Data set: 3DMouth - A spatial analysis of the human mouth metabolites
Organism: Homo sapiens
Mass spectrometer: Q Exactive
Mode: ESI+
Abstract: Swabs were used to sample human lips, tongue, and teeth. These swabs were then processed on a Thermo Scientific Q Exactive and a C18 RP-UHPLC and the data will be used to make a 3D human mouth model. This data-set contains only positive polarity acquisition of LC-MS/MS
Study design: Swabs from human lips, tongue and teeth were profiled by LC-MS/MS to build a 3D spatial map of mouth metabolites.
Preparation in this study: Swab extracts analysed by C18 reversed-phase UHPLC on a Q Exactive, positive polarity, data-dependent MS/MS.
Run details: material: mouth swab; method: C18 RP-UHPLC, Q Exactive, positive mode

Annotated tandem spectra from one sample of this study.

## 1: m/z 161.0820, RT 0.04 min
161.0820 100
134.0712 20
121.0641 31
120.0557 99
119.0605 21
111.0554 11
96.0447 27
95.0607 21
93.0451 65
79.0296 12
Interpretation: Ion formula C8H9N4+; adduct and structure open.
Peak formulas, by exact mass: 161.0820 C8H9N4+ (precursor) | 134.0712 C7H8N3+ loss of HCN | 120.0557 C6H6N3+ loss of C2H3N | 119.0605 C7H7N2+ loss of CH2N2 | 95.0607 C5H7N2+ loss of C3H2N2 | 93.0451 C5H5N2+ loss of C3H4N2 | 79.0296 C4H3N2+ loss of C4H6N2

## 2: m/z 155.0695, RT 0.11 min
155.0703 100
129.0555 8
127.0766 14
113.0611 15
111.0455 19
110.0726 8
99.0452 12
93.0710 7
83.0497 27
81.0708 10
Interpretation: Ion formula C8H11O3+; adduct and structure open. Possibly formed in the source.
Peak formulas, by exact mass: 129.0555 C6H9O3+ loss of C2H2 | 127.0766 C7H11O2+ loss of CO | 113.0611 C6H9O2+ loss of C2H2O | 111.0455 C6H7O2+ loss of C2H4O | 99.0452 C5H7O2+ loss of C3H4O | 93.0710 C7H9+ loss of CH2O3 | 83.0497 C5H7O+ loss of C3H4O2 | 81.0708 C6H9+ loss of C2H2O3

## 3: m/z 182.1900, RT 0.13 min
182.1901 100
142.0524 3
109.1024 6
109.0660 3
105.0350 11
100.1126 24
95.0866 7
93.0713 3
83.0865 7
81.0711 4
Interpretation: Ion formula C12H24N+; adduct and structure open. Class: Organonitrogen compounds.
Peak formulas, by exact mass: 182.1901 C12H24N+ (precursor) | 109.1024 C8H13+ loss of C4H11N | 100.1126 C6H14N+ loss of C6H10 | 95.0866 C7H11+ loss of C5H13N | 93.0713 C7H9+ loss of C5H15N | 83.0865 C6H11+ loss of C6H13N | 81.0711 C6H9+
